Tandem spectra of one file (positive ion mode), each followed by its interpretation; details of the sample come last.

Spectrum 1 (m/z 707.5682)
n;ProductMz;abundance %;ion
1;81.0706;3;
2;86.0968;6;C5H12N+
3;95.0859;3;
4;97.1008;2;
5;184.0739;100;C5H15NO4P+
6;185.0775;22;
7;186.0784;9;
8;326.3030;2;
9;340.3218;14;C21H42NO2+
10;548.5377;6;
11;566.5519;70;C36H72NO3+
What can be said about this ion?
The ion is C38H80N2O7P+. Elutes at 13.4 min.

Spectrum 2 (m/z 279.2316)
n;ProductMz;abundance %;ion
1;67.0550;63;C5H7+
2;69.0706;18;C5H9+
3;81.0706;100;C6H9+
4;83.0863;12;C6H11+
5;93.0704;12;C7H9+
6;95.0862;96;C7H11+
7;99.0812;9;C6H11O+
8;107.0862;13;C8H11+
9;109.1017;51;C8H13+
10;121.1016;17;C9H13+
11;123.1172;39;C9H15+
12;131.0858;8;C10H11+
13;133.1018;10;C10H13+
14;135.1171;18;C10H15+
15;137.1329;28;C10H17+
16;147.1174;9;C11H15+
17;149.1331;13;C11H17+
18;173.1328;15;
19;209.1541;10;C13H21O2+
20;243.2108;10;
21;261.2218;20;C18H29O+
22;279.2340;80;precursor
What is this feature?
The ion is C18H31O2+. Likely class: Fatty Acyls. Elutes at 13.4 min.

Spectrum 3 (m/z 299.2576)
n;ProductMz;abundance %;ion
1;55.0551;9;C4H7+
2;57.0343;28;C3H5O+
3;57.0707;84;C4H9+
4;67.0551;14;C5H7+
5;69.0707;29;C5H9+
6;71.0864;65;C5H11+
7;81.0706;34;C6H9+
8;83.0863;30;C6H11+
9;85.1020;40;C6H13+
10;89.0603;6;
11;95.0862;46;C7H11+
12;97.1018;18;C7H13+
13;107.0861;4;C8H11+
14;109.1018;26;C8H13+
15;111.1173;12;C8H15+
16;123.1171;16;C9H15+
17;137.1331;7;C10H17+
18;141.1279;6;C9H17O+
19;198.0921;4;
20;243.2326;15;C15H31O2+
21;254.1553;14;
22;299.2595;100;precursor
What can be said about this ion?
The ion is C18H35O3+. Likely class: Glycerolipids. Elutes at 13.4 min.

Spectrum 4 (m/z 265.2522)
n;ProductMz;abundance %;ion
1;55.0550;13;C4H7+
2;57.0707;16;C4H9+
3;67.0550;18;C5H7+
4;69.0706;36;C5H9+
5;71.0863;11;C5H11+
6;81.0706;39;C6H9+
7;83.0863;48;C6H11+
8;93.0705;8;C7H9+
9;95.0862;47;C7H11+
10;97.1018;42;C7H13+
11;107.0861;8;C8H11+
12;109.1017;28;C8H13+
13;111.1174;19;C8H15+
14;121.1016;32;C9H13+
15;123.1173;13;C9H15+
16;135.1172;33;C10H15+
17;137.1327;7;C10H17+
18;149.1329;20;C11H17+
19;151.1484;8;C11H19+
20;163.1486;10;C12H19+
21;247.2425;35;C18H31+
22;265.2520;100;precursor
Annotation?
[M+H-H2O]+ of FA 18:1, C18H34O2; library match, given at the level the spectrum supports. Belongs to fatty acid. Elutes at 13.4 min.

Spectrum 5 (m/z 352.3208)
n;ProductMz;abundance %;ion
1;57.0708;7;C4H9+
2;67.0549;7;C5H7+
3;71.0861;8;C5H11+
4;72.0815;7;C4H10N+
5;81.0707;14;C6H9+
6;83.0860;6;C6H11+
7;88.0762;14;C4H10NO+
8;95.0861;11;C7H11+
9;97.1022;6;C7H13+
10;109.1013;12;C8H13+
11;112.0766;7;C6H10NO+
12;114.0922;9;C6H12NO+
13;121.1016;10;C9H13+
14;130.0868;24;C6H12NO2+
15;135.1176;9;C10H15+
16;184.0743;7;
17;221.1706;7;
18;306.9064;7;
19;312.3279;23;
20;322.3125;6;C21H40NO+
21;334.3110;36;C22H40NO+
22;352.3218;100;precursor
What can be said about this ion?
The ion is C22H42NO2+. Elutes at 13.5 min.

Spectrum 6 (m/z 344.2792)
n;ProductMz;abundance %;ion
1;57.0707;36;C4H9+
2;71.0863;19;C5H11+
3;73.0292;45;C3H5O2+
4;85.1019;15;C6H13+
5;88.0765;32;C4H10NO+
6;89.0603;7;
7;95.0858;5;C7H11+
8;106.0868;11;C4H12NO2+
9;116.0711;40;C5H10NO2+
10;134.0818;9;C5H12NO3+
11;162.0761;20;C6H12NO4+
12;184.0739;15;
13;232.2078;5;C16H26N+
14;246.9521;8;
15;264.2701;5;C18H34N+
16;265.2717;6;
17;272.2587;12;C16H34NO2+
18;283.2667;7;
19;298.2745;31;C18H36NO2+
20;298.3087;4;
21;302.9794;8;
22;344.2802;100;precursor
What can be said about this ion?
Formula only (level 4): ion C19H38NO4+; adduct uncertain. Elutes at 13.4 min.

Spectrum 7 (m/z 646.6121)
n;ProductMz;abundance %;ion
1;57.0703;7;C4H9+
2;60.0452;10;C2H6NO+
3;69.0706;7;C5H9+
4;81.0706;12;C6H9+
5;95.0860;10;C7H11+
6;109.1015;7;C8H13+
7;115.9643;18;
8;135.1174;9;C10H15+
9;156.9904;8;
10;184.0751;7;
11;213.9316;29;
12;231.9419;10;
13;236.9473;20;
14;250.2531;7;C17H32N+
15;252.2692;22;C17H34N+
16;262.2536;58;C18H32N+
17;264.2690;100;C18H34N+
18;280.2665;11;
19;282.2795;13;C18H36NO+
20;285.2419;14;
21;454.2961;7;
22;472.5152;6;
Best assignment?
Lipid: Cer 42:3;O2 (C42H79NO3, [M+H]+). Sum composition; the individual chains are not resolved. Elutes at 13.4 min.

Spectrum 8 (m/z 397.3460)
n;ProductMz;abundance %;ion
1;57.0707;71;C4H9+
2;69.0707;76;C5H9+
3;71.0863;56;C5H11+
4;81.0705;51;C6H9+
5;83.0863;53;C6H11+
6;85.1018;41;C6H13+
7;95.0864;67;C7H11+
8;97.0652;49;C6H9O+
9;97.1019;45;C7H13+
10;107.0862;35;C8H11+
11;109.0656;38;C7H9O+
12;109.1018;63;C8H13+
13;121.1020;33;C9H13+
14;123.1175;41;C9H15+
15;135.1172;65;C10H15+
16;147.1171;100;C11H15+
17;149.1327;38;C11H17+
18;161.1329;84;C12H17+
19;163.1485;27;C12H19+
20;175.1484;34;C13H19+
21;189.1644;27;C14H21+
22;215.1802;30;C16H23+
Best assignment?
The ion is C28H45O+. Elutes at 13.4 min.

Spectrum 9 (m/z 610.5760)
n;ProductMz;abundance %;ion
1;57.0705;9;C4H9+
2;60.0452;50;C2H6NO+
3;67.0550;11;C5H7+
4;69.0706;10;C5H9+
5;79.0548;9;C6H7+
6;81.0707;20;C6H9+
7;83.0863;11;C6H11+
8;93.0708;11;C7H9+
9;95.0862;22;C7H11+
10;97.1019;11;C7H13+
11;107.0861;13;C8H11+
12;109.1017;13;C8H13+
13;121.1016;27;C9H13+
14;135.1171;20;C10H15+
15;184.0736;14;
16;262.2537;11;C18H32N+
17;264.2689;62;C18H34N+
18;282.2799;75;C18H36NO+
19;328.3217;20;C20H42NO2+
20;425.4000;13;C27H53O3+
21;574.5574;12;C38H72NO2+
22;592.5682;100;C38H74NO3+
Identity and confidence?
[M+H]+ of Cer 38:1;O3, C38H75NO4. Elutes at 13.4 min.

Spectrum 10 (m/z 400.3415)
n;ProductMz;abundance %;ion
1;60.0815;6;C3H10N+
2;67.0548;3;
3;81.0705;5;C6H9+
4;85.0292;49;C4H5O2+
5;95.0857;7;C7H11+
6;97.1016;2;
7;109.1015;4;C8H13+
8;121.1014;3;
9;159.1175;2;
10;184.0736;7;
11;191.0690;2;
12;200.1066;3;
13;208.1711;3;
14;242.1215;4;
15;242.1545;83;
16;256.1702;100;
17;265.0049;2;
18;270.1499;3;
19;284.1653;5;
20;337.1046;3;
21;341.2681;3;
22;359.2185;3;
Which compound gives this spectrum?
CAR 16:0, C23H45NO4, [M+H]+; acylcarnitine by its class-specific fragments. Elutes at 13.4 min.

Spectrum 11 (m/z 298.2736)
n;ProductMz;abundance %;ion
1;55.0551;9;C4H7+
2;57.0343;25;C3H5O+
3;57.0707;100;C4H9+
4;67.0551;19;C5H7+
5;69.0707;39;C5H9+
6;71.0863;82;C5H11+
7;81.0706;42;C6H9+
8;83.0863;34;C6H11+
9;85.1019;45;C6H13+
10;95.0862;52;C7H11+
11;97.1018;21;C7H13+
12;103.0761;10;C5H11O2+
13;109.1018;33;C8H13+
14;111.1171;11;C8H15+
15;123.1171;17;C9H15+
16;135.1177;7;C10H15+
17;137.1329;7;C10H17+
18;141.1285;7;C9H17O+
19;233.9013;24;
20;243.2329;8;C15H31O2+
21;257.2474;14;
22;298.2703;8;
Annotation?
The ion is C18H36NO2+. Elutes at 13.4 min.

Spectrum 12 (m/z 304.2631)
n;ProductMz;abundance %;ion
1;55.0552;3;C4H7+
2;57.0707;3;C4H9+
3;69.0707;6;C5H9+
4;71.0866;2;C5H11+
5;81.0705;8;C6H9+
6;91.0550;5;C7H7+
7;95.0863;8;C7H11+
8;98.0605;5;C5H8NO+
9;107.0860;4;C8H11+
10;109.1018;6;C8H13+
11;113.0602;6;
12;121.1019;5;C9H13+
13;123.1178;3;C9H15+
14;126.0219;2;
15;135.1178;4;C10H15+
16;139.8686;2;
17;149.1326;3;C11H17+
18;180.1024;6;
19;187.1497;3;C14H19+
20;201.1642;3;C15H21+
21;241.2820;3;
22;304.2647;100;precursor
Annotation?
The ion is C20H34NO+. Elutes at 13.5 min.

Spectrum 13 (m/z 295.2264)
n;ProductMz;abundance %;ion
1;57.0707;24;C4H9+
2;67.0549;25;C5H7+
3;69.0707;29;C5H9+
4;71.0864;30;C5H11+
5;81.0706;37;C6H9+
6;83.0862;33;C6H11+
7;93.0707;23;C7H9+
8;95.0862;35;C7H11+
9;99.0811;23;C6H11O+
10;107.0865;23;C8H11+
11;109.1020;24;C8H13+
12;111.0811;36;
13;113.0966;23;C7H13O+
14;121.1014;30;C9H13+
15;133.1017;29;C10H13+
16;135.1170;22;C10H15+
17;147.1175;24;C11H15+
18;149.1329;24;C11H17+
19;151.1125;32;C10H15O+
20;165.1278;28;C11H17O+
21;277.2180;100;C18H29O2+
22;295.2296;59;precursor
Best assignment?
[M+H]+ of C18H30O3. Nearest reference: FA 18:3;O; the fit is partial. Elutes at 13.4 min.

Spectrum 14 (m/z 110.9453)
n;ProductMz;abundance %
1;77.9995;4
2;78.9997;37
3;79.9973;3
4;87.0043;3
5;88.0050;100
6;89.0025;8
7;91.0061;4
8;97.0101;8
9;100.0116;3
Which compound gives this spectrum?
Unassigned. Elutes at 13.5 min.

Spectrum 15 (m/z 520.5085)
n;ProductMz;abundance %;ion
1;60.0449;2;
2;81.0702;3;
3;95.0864;3;
4;184.0738;21;
5;208.2058;2;
6;236.2375;6;C16H30N+
7;252.2693;12;C17H34N+
8;256.2643;3;
9;264.2690;100;C18H34N+
10;266.2852;3;
11;282.2800;17;C18H36NO+
12;502.5004;6;C34H64NO+
13;520.5102;28;precursor
Identity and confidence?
The ion is C34H66NO2+. Likely class: Sphingolipids. Elutes at 13.4 min.

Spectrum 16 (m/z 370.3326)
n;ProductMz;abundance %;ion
1;57.0707;34;C4H9+
2;71.0863;35;C5H11+
3;81.0706;62;C6H9+
4;83.0862;46;C6H11+
5;95.0862;74;C7H11+
6;97.1018;32;C7H13+
7;109.1018;72;C8H13+
8;110.1052;28;
9;114.0919;38;C6H12NO+
10;123.1174;40;C9H15+
11;130.0865;61;C6H12NO2+
12;135.1173;63;C10H15+
13;136.1205;39;
14;147.1172;100;C11H15+
15;148.1207;74;
16;149.1327;37;C11H17+
17;161.1330;64;C12H17+
18;162.1364;64;
19;175.1483;33;C13H19+
20;176.1521;34;
21;244.2151;33;
22;352.3217;30;C22H42NO2+
What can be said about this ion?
The ion is C22H44NO3+. Elutes at 13.4 min.

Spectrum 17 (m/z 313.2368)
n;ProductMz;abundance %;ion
1;55.0551;7;C4H7+
2;57.0343;27;C3H5O+
3;57.0707;100;C4H9+
4;67.0550;13;C5H7+
5;69.0707;23;C5H9+
6;71.0863;79;C5H11+
7;81.0706;29;C6H9+
8;83.0863;30;C6H11+
9;85.1019;54;C6H13+
10;89.0604;7;
11;95.0862;45;C7H11+
12;97.1018;17;C7H13+
13;99.1172;4;
14;103.0758;5;C5H11O2+
15;109.1018;26;C8H13+
16;111.1171;5;C8H15+
17;121.1017;4;
18;123.1172;13;C9H15+
19;137.1328;4;C10H17+
20;181.1340;10;
21;239.2372;6;C16H31O+
22;257.2477;16;C16H33O2+
Which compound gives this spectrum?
The ion is C18H33O4+. Elutes at 13.4 min.

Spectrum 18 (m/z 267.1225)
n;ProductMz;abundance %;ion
1;57.0706;5;C4H9+
2;67.0550;5;C5H7+
3;69.0704;6;C5H9+
4;81.0704;7;C6H9+
5;83.0497;5;C5H7O+
6;83.0859;5;C6H11+
7;89.0602;4;
8;93.0704;3;
9;95.0494;5;C6H7O+
10;95.0861;6;C7H11+
11;97.1016;4;
12;107.0861;4;
13;109.1015;4;
14;113.0599;6;C6H9O2+
15;119.0497;100;C8H7O+
16;121.1011;4;
17;136.1206;4;
18;137.0598;4;
19;147.0439;5;C9H7O2+
20;166.1225;4;
21;222.1859;82;
22;249.2482;3;
What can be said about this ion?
Likely formula C14H18O5 ([M+H]+, ion C14H19O5+). Elutes at 13.4 min.

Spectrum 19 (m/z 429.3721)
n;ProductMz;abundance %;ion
1;57.0707;15;C4H9+
2;69.0706;7;C5H9+
3;71.0863;13;C5H11+
4;81.0706;9;C6H9+
5;83.0863;5;C6H11+
6;85.1020;10;C6H13+
7;95.0862;9;C7H11+
8;97.1018;4;C7H13+
9;109.1018;5;C8H13+
10;123.1173;4;
11;149.0960;7;C10H13O+
12;163.1121;16;C11H15O+
13;165.0915;100;C10H13O2+
14;175.1122;9;C12H15O+
15;177.0916;9;C11H13O2+
16;191.1073;12;C12H15O2+
17;201.1284;4;C14H17O+
18;205.1230;16;C13H17O2+
19;219.1382;8;C14H19O2+
20;233.1549;4;
21;385.0935;10;
22;429.3742;15;precursor
Annotation?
The ion is C29H49O2+. Elutes at 13.4 min.

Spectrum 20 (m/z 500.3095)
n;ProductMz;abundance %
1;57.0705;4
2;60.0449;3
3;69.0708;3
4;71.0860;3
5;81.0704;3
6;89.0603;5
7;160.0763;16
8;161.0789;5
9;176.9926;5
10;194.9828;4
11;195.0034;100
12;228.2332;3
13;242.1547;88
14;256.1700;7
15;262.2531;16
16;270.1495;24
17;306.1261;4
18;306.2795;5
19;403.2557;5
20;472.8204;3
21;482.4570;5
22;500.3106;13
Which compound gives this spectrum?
No confident match or formula. Elutes at 13.5 min.

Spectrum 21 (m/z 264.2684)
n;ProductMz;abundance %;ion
1;55.0550;10;C4H7+
2;57.0707;12;C4H9+
3;67.0550;16;C5H7+
4;69.0707;28;C5H9+
5;71.0863;7;C5H11+
6;81.0706;30;C6H9+
7;83.0863;36;C6H11+
8;93.0704;7;C7H9+
9;95.0862;35;C7H11+
10;97.1018;31;C7H13+
11;107.0859;7;C8H11+
12;109.1018;23;C8H13+
13;111.1174;13;C8H15+
14;121.1016;24;C9H13+
15;123.1174;10;C9H15+
16;135.1172;27;C10H15+
17;149.1329;16;C11H17+
18;151.1486;7;C11H19+
19;163.1485;8;C12H19+
20;165.1643;6;C12H21+
21;247.2426;27;C18H31+
22;264.2690;100;precursor
Which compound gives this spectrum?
The ion is C18H34N+. May be an in-source fragment. Elutes at 13.4 min.

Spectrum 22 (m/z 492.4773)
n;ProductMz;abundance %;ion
1;60.0451;4;
2;67.0549;6;C5H7+
3;69.0704;5;C5H9+
4;81.0706;7;C6H9+
5;83.0859;5;C6H11+
6;95.0859;10;C7H11+
7;109.1015;6;C8H13+
8;155.0116;5;
9;195.0032;12;
10;196.2059;10;C13H26N+
11;208.2065;100;C14H26N+
12;224.2376;8;C15H30N+
13;226.2168;13;C14H28NO+
14;228.2328;32;C14H30NO+
15;236.2377;55;C16H30N+
16;238.2533;61;C16H32N+
17;252.2684;4;
18;254.2472;9;
19;264.2688;8;C18H34N+
20;299.2594;4;
21;333.2168;11;
22;492.4785;19;precursor
What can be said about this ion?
The ion is C32H62NO2+. Elutes at 13.4 min.

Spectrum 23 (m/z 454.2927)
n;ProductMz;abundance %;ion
1;57.0707;9;C4H9+
2;71.0863;9;C5H11+
3;81.0707;7;C6H9+
4;83.0862;7;C6H11+
5;95.0860;10;C7H11+
6;109.1012;7;C8H13+
7;155.0103;5;C3H8O5P+
8;187.0373;18;C4H12O6P+
9;221.1981;12;
10;257.8949;6;
11;282.2799;100;C18H36NO+
12;291.9211;5;
13;313.2748;65;C19H37O3+
14;394.2700;11;
What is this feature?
Lipid: LPE 16:0 (C21H44NO7P, [M+H]+). The spectrum gives chain length, not branching or attachment site. Elutes at 13.4 min.

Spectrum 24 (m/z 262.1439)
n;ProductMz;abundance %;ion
1;57.0705;3;C4H9+
2;58.0656;2;C3H8N+
3;81.0341;2;C5H5O+
4;81.0704;4;C6H9+
5;91.0545;2;C7H7+
6;93.0704;2;C7H9+
7;94.0295;11;C5H4NO+
8;95.0858;5;C7H11+
9;109.1014;3;C8H13+
10;119.0488;3;C8H7O+
11;121.1015;3;C9H13+
12;133.1008;2;C10H13+
13;135.1169;3;C10H15+
14;151.0758;7;C9H11O2+
15;155.9748;3;
16;202.0876;7;C12H12NO2+
17;220.0977;3;C12H14NO3+
18;220.1337;2;C13H18NO2+
19;221.8083;2;
20;244.0969;4;
21;244.1359;3;
22;262.1434;100;precursor
Identity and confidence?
The ion is C15H20NO3+. Elutes at 13.4 min.

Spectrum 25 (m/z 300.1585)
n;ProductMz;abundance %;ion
1;57.0342;3;
2;57.0707;18;C4H9+
3;58.0740;5;
4;62.0609;9;C2H8NO+
5;69.0704;7;C5H9+
6;71.0861;13;C5H11+
7;72.0895;5;
8;81.0705;6;C6H9+
9;83.0860;6;C6H11+
10;85.1019;6;C6H13+
11;86.0975;3;
12;95.0861;8;C7H11+
13;97.1018;3;
14;109.1021;3;
15;186.0923;10;C12H12NO+
16;198.0916;26;C13H12NO+
17;235.8966;4;
18;254.1543;100;C17H20NO+
19;254.1853;3;
20;255.1578;7;
21;282.3156;9;
22;300.1548;8;
What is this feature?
The ion is C18H22NO3+. Elutes at 13.4 min.

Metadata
Source given for the study: cereal vinegar sediment (food)
Instrument: Q Exactive HF-X
Extract: 80% methanol
Material: cereal vinegar sediment
Method: positive mode, HSS T3, Q Exactive HF-X
Study: LC-MS raw data for cereal vinegar sediments
